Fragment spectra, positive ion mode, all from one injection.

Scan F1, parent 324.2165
+ (0-5%): 306.172
++ (5-25%): 288.195 [C18H26NO2+]
++++ (60-100%): 306.205 [C18H28NO3+] / 324.216 [C18H30NO4+ (precursor)]
Ion C18H30NO4+, likely [M+H]+ of C18H29NO4; structure open. It comes off at 7.3 min.
Chance of each structure for C18H29NO4 [M+H]+: CCCCCC(O)C=CCN(C)CC(O)c1ccc(O)c(O)c1 0.12; none of these 0.88

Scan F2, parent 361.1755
+ (0-5%): 72.081 [C4H10N+] / 297.160 [C18H21N2O2+]
++ (5-25%): 255.148 [C16H19N2O+] / 301.154 [C17H21N2O3+]
+++ (25-60%): 315.169 [C18H23N2O3+]
++++ (60-100%): 361.175 [C19H25N2O5+ (precursor)]
Ion C19H25N2O5+, likely [M+H]+ of C19H24N2O5; structure open. It comes off at 7.3 min.

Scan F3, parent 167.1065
+ (0-5%): 109.101 [C8H13+] / 139.076 [C8H11O2+]
++ (5-25%): 67.055 [C5H7+] / 69.070 [C5H9+] / 79.055 [C6H7+] / 81.070 [C6H9+] / 83.049 [C5H7O+] / 85.029 [C4H5O2+] / 95.086 [C7H11+] / 102.970 / 105.070 [C8H9+] / 107.049 [C7H7O+] / 120.981 / 125.964 / 131.085 [C10H11+] / 143.976 / 143.997
+++ (25-60%): 55.018 [C3H3O+] / 84.960 / 93.070 [C7H9+] / 97.065 [C6H9O+] / 107.086 [C8H11+] / 121.101 [C9H13+] / 149.096 [C10H13O+] / 167.106 [C10H15O2+ (precursor)]
++++ (60-100%): 139.111 [C9H15O+]
Composition C10H15O2+; not identified further. It comes off at 7.3 min.

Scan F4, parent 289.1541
+ (0-5%): 88.040 [C3H6NO2+]
++ (5-25%): 98.097 [C6H12N+] / 116.107 [C6H14NO+]
+++ (25-60%): 186.127 [C13H16N+] / 271.143 [C16H19N2O2+]
++++ (60-100%): 144.102 [C7H14NO2+] / 243.149 [C15H19N2O+] / 289.154 [C16H21N2O3+ (precursor)]
Ion C16H21N2O3+, likely [M+H]+ of C16H20N2O3; structure open. It comes off at 7.4 min.
Chance of each structure for C16H20N2O3 [M+H]+: CCC(C)C(NCC(=O)c1c[nH]c2ccccc12)C(=O)O (in silico) 0.15; none of these 0.85

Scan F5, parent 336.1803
+ (0-5%): 300.159 [C18H22NO3+] / 308.147
+++ (25-60%): 318.169 [C18H24NO4+]
++++ (60-100%): 336.179 [C18H26NO5+ (precursor)]
Ion C18H26NO5+, likely [M+H]+ of C18H25NO5; structure open. It comes off at 7.5 min.

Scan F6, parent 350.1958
+ (0-5%): 332.145
+++ (25-60%): 332.185 [C19H26NO4+]
++++ (60-100%): 350.195 [C19H28NO5+ (precursor)]
Composition C19H28NO5+; not identified further. It comes off at 7.5 min.

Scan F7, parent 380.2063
++ (5-25%): 120.081 [C8H10N+] / 166.086 [C9H12NO2+] / 274.180 [C17H24NO2+] / 334.200 [C19H28NO4+]
+++ (25-60%): 320.185 [C18H26NO4+]
++++ (60-100%): 380.206 [C20H30NO6+ (precursor)]
Ion C20H30NO6+, likely [M+H]+ of C20H29NO6; structure open. Class: Carboxylic acids and derivatives. It comes off at 7.5 min.

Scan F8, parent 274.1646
+ (0-5%): 214.143 [C11H20NO3+]
++ (5-25%): 125.096 [C8H13O+] / 189.111 [C9H17O4+] / 196.133 [C11H18NO2+] / 274.163 [C13H24NO5+ (precursor)]
+++ (25-60%): 86.060 [C4H8NO+] / 104.071 [C4H10NO2+]
++++ (60-100%): 256.154 [C13H22NO4+]
Ion C13H24NO5+, likely [M+H]+ of C13H23NO5; structure open. It comes off at 7.6 min.
Chance of each structure for C13H23NO5 [M+H]+: 9-(3-carboxypropylamino)-9-oxononanoic acid, O=C(O)CCCCCCCC(=O)NCCCC(=O)O (in silico) 0.15; CN(CCC(=O)O)C(=O)CCCCCCCC(=O)O (in silico) 0.07; none of these 0.78

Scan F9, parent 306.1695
+ (0-5%): 94.908 / 97.925 / 166.085 / 181.000 / 235.133 [C14H19O3+] / 246.907 / 253.142 / 255.880 / 260.127 / 288.126 / 288.194
++ (5-25%): 219.174 [C15H23O+]
+++ (25-60%): 288.159 [C17H22NO3+]
++++ (60-100%): 306.169 [C17H24NO4+ (precursor)]
Composition C17H24NO4+; not identified further. It comes off at 7.6 min.

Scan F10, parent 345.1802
+ (0-5%): 144.081 [C10H10N+] / 282.147 / 292.132 [C19H18NO2+] / 299.102
++ (5-25%): 180.080 [C13H10N+] / 188.070 [C11H10NO2+] / 264.138 [C18H18NO+] / 310.143 [C19H20NO3+]
+++ (25-60%): 272.164 [C17H22NO2+]
++++ (60-100%): 328.153 [C19H22NO4+] / 345.180 [C19H25N2O4+ (precursor)]
Ion C19H25N2O4+, likely [M+H]+ of C19H24N2O4; structure open. It comes off at 7.6 min.
Chance of each structure for C19H24N2O4 [M+H]+: O=C(O)CCCCCCC1NC(C(=O)O)Cc2c1[nH]c1ccccc21 (in silico) 0.14; none of these 0.86

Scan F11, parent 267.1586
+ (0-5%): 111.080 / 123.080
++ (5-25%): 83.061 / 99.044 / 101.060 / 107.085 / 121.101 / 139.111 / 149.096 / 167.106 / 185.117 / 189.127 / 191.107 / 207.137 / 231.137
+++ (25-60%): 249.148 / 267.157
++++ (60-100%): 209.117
Unknown. It comes off at 7.7 min.

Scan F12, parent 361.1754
+ (0-5%): 255.149 [C16H19N2O+]
++ (5-25%): 315.169 [C18H23N2O3+]
+++ (25-60%): 301.154 [C17H21N2O3+]
++++ (60-100%): 361.175 [C19H25N2O5+ (precursor)]
Ion C19H25N2O5+, likely [M+H]+ of C19H24N2O5; structure open. It comes off at 7.7 min.

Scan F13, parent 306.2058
+ (0-5%): 131.034 / 220.132 [C13H18NO2+] / 288.195 [C18H26NO2+]
++ (5-25%): 85.029 [C4H5O2+] / 288.159
+++ (25-60%): 176.143 [C12H18N+]
++++ (60-100%): 306.205 [C18H28NO3+ (precursor)]
Ion C18H28NO3+, likely [M+H]+ of C18H27NO3; structure open. It comes off at 7.7 min.
Chance of each structure for C18H27NO3 [M+H]+: CC(C)(C)c1ccc(C(O)CNC(=O)CC2CCCO2)cc1 0.11; Lycophlegmarine, COC1=C(C)CC2CC(O)C3=CCCN(C)CCCC32C1=O 0.05; none of these 0.84

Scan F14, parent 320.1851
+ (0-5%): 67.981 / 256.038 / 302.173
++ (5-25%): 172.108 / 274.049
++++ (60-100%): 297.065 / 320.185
Unassigned. It comes off at 7.8 min.

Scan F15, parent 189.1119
+ (0-5%): 67.055 [C5H7+] / 171.117
++ (5-25%): 55.055 [C4H7+] / 69.034 [C4H5O+] / 83.086 [C6H11+] / 107.086 [C8H11+] / 135.080 [C9H11O+] / 143.106 [C8H15O2+] / 153.090 [C9H13O2+] / 171.101 [C9H15O3+]
++++ (60-100%): 97.101 [C7H13+] / 125.096 [C8H13O+] / 189.112 [C9H17O4+ (precursor)]
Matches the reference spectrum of Azelaic acid. Formula C9H16O4, ion [M+H]+, structure O=C(O)CCCCCCCC(=O)O. It comes off at 7.8 min.

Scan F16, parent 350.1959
+ (0-5%): 68.919 / 332.148 / 332.223
++ (5-25%): 288.159 [C17H22NO3+] / 306.169 [C17H24NO4+] / 332.185 [C19H26NO4+]
++++ (60-100%): 350.195 [C19H28NO5+ (precursor)]
Best ion formula, uncertain: C19H28NO5+. It comes off at 7.9 min.
Chance of each structure for C19H27NO5 [M+H]+: OC(CN1CCCC(C2OCCO2)C1)c1ccc2c(c1)OCCCO2 0.11; CCc1ccc(O)c(O)c1C12CCN(C)C(C)C1(O)C(O)CC(=O)C2 0.04; none of these 0.85

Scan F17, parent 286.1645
+ (0-5%): 205.085 [C12H13O3+]
++ (5-25%): 60.045 [C2H6NO+] / 226.144 [C12H20NO3+]
+++ (25-60%): 116.071 [C5H10NO2+] / 240.159 [C13H22NO3+]
++++ (60-100%): 70.066 [C4H8N+] / 268.154 [C14H22NO4+] / 286.164 [C14H24NO5+ (precursor)]
Ion C14H24NO5+, likely [M+H]+ of C14H23NO5; structure open. It comes off at 8.0 min.
Chance of each structure for C14H23NO5 [M+H]+: 1-(8-carboxyoctanoyl)pyrrolidine-2-carboxylic acid, O=C(O)CCCCCCCC(=O)N1CCCC1C(=O)O (in silico) 0.17; none of these 0.83

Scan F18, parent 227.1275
+ (0-5%): 67.055 [C5H7+] / 99.044 [C5H7O2+] / 111.117 [C8H15+]
++ (5-25%): 69.070 [C5H9+] / 79.055 [C6H7+] / 81.070 [C6H9+] / 85.065 [C5H9O+] / 93.070 [C7H9+] / 95.086 [C7H11+] / 97.065 [C6H9O+] / 107.086 [C8H11+] / 113.060 [C6H9O2+] / 119.085 [C9H11+] / 135.117 [C10H15+] / 139.111 [C9H15O+] / 145.101 [C11H13+] / 151.075 [C9H11O2+] / 167.106 [C10H15O2+] / 181.122 [C11H17O2+] / 191.106 [C12H15O2+] / 209.117 [C12H17O3+]
+++ (25-60%): 121.101 [C9H13+] / 163.111 [C11H15O+] / 227.127 [C12H19O4+ (precursor)]
++++ (60-100%): 169.085 [C9H13O3+]
Composition C12H19O4+; not identified further. It comes off at 8.0 min.

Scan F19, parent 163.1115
+ (0-5%): 55.018 [C3H3O+] / 67.055 [C5H7+] / 69.034 [C4H5O+] / 79.055 [C6H7+] / 81.070 [C6H9+] / 83.086 [C6H11+] / 91.054 [C7H7+] / 101.096 / 107.049 [C7H7O+] / 116.966 / 117.070 [C9H9+] / 121.065 [C8H9O+] / 131.049 / 133.028 / 135.080 [C9H11O+]
++ (5-25%): 55.055 [C4H7+] / 57.070 [C4H9+] / 89.060 / 93.070 [C7H9+] / 105.070 [C8H9+] / 107.070 / 107.086 [C8H11+] / 119.086 [C9H11+] / 121.101 [C9H13+] / 135.117 [C10H15+] / 139.982 / 145.101 [C11H13+]
++++ (60-100%): 163.111 [C11H15O+ (precursor)]
Composition C11H15O+; not identified further. It comes off at 8.0 min.

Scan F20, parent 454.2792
++ (5-25%): 400.246 / 418.258 [C24H36NO5+]
+++ (25-60%): 436.268 [C24H38NO6+]
++++ (60-100%): 454.280 [C24H40NO7+ (precursor)]
Ion C24H40NO7+, likely [M+H]+ of C24H39NO7; structure open. It comes off at 8.1 min.
Chance of each structure for C24H39NO7 [M+H]+: Delcosine, CCN1CC2(COC)CCC(O)C34C5CC6C(OC)CC(O)(C5C6O)C(O)(C(OC)C23)C14 0.16; CCC(C)CCCCC1CCCC(c2c(O)c(C3C(O)C(O)C(O)C3O)cn(C)c2=O)O1 0.08; none of these 0.76

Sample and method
Sample origin: Solanum
Instrument: Q Exactive Plus
Preparation in this study: Herbarium plant material extracted; LC-MS/MS on Q Exactive Plus in positive mode.
Sample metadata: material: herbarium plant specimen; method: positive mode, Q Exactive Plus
Dataset: RFA Herbarium Solanum samples 2018
